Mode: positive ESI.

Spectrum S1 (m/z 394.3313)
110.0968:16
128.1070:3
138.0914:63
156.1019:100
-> C24H44NO3+; most likely C24H43NO3 as [M+H]+. No structure assigned. (p = 0.72). Retention 921 s.
Peak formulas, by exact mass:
110.0968 C7H12N+
138.0914 C8H12NO+
156.1019 C8H14NO2+

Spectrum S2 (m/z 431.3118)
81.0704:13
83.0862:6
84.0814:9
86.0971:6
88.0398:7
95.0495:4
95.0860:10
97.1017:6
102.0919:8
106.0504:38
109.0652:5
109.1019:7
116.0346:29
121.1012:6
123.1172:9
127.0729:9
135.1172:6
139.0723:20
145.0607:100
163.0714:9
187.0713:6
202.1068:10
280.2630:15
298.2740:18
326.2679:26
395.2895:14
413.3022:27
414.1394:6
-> C22H43N2O6+; most likely C22H42N2O6 as [M+H]+. No structure assigned. Likely class: Carboxylic acids and derivatives. (p = 0.96). Retention 933 s.
Ranked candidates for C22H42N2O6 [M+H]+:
N-3-hydroxy-13-methyl-hexadecanoyl glycyl-serine, CC(C)CCCCCCCCCCCC(O)CC(=O)NCC(=O)NC(CO)C(=O)O (0.30)
CCCCCCCCCCCCCCC(O)CC(=O)NCC(=O)NC(CO)C(=O)O (in silico) (0.03)
CCCC(C)CCCCCCCCCC(O)CC(=O)NCC(=O)NC(CO)C(=O)O (0.03)
other (0.64)
Peak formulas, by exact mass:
81.0704 C6H9+
83.0862 C6H11+
84.0814 C5H10N+
86.0971 C5H12N+
88.0398 C3H6NO2+
95.0495 C6H7O+
95.0860 C7H11+
97.1017 C7H13+
102.0919 C5H12NO+
106.0504 C3H8NO3+
109.0652 C7H9O+
109.1019 C8H13+
116.0346 C4H6NO3+
121.1012 C9H13+
123.1172 C9H15+
135.1172 C10H15+
139.0723 C3H11N2O4+
145.0607 C5H9N2O3+
163.0714 C5H11N2O4+
187.0713 C7H11N2O4+
298.2740 C18H36NO2+ (loss of C4H7NO4)
413.3022 C22H41N2O5+ (loss of H2O)

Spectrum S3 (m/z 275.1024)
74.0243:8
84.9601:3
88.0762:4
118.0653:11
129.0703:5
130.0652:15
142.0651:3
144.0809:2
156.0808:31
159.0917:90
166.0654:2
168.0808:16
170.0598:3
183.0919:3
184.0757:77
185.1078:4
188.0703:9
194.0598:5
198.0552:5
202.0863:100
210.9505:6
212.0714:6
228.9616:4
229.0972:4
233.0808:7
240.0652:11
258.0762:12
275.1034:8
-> Formula C14H14N2O4 ([M+H]+), rings plus double bonds: 9. No structure assigned. Retention 937 s.
Peak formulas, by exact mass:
74.0243 C2H4NO2+
118.0653 C8H8N+ (loss of C6H7NO4)
129.0703 C10H9+ (loss of C4H6N2O4)
130.0652 C9H8N+ (loss of C5H7NO4)
156.0808 C11H10N+ (loss of C3H5NO4)
159.0917 C10H11N2+ (loss of C4H4O4)
168.0808 C12H10N+ (loss of C2H5NO4)
184.0757 C12H10NO+ (loss of C2H5NO3)
185.1078 C12H13N2+ (loss of C2H2O4)
188.0703 C11H10NO2+ (loss of C3H5NO2)
194.0598 C13H8NO+ (loss of CH7NO3)
198.0552 C12H8NO2+ (loss of C2H7NO2)
202.0863 C12H12NO2+ (loss of C2H3NO2)
212.0714 C13H10NO2+ (loss of CH5NO2)
233.0808 C13H13O4+ (loss of CH2N2)
240.0652 C14H10NO3+ (loss of H2O + NH3)
258.0762 C14H12NO4+ (loss of NH3)
275.1034 C14H15N2O4+ (precursor)

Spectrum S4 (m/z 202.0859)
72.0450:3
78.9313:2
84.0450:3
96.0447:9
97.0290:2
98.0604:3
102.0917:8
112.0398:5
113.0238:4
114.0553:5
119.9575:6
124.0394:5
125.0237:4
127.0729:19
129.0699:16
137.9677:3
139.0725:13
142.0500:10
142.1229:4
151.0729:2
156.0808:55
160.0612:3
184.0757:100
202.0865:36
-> Formula only (level 4): C12H11NO2, [M+H]+. Retention 944 s.
Peak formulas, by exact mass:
96.0447 C5H6NO+ (loss of C7H6O)
112.0398 C5H6NO2+ (loss of C7H6)
114.0553 C5H8NO2+ (loss of C7H4)
124.0394 C6H6NO2+ (loss of C6H6)
129.0699 C10H9+ (loss of C2H3NO2)
156.0808 C11H10N+ (loss of CH2O2)
184.0757 C12H10NO+ (loss of H2O)
202.0865 C12H12NO2+ (precursor)

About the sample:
Species named by the depositors: Streptomyces
MS platform: Q Exactive
Extract: methanol
Dataset: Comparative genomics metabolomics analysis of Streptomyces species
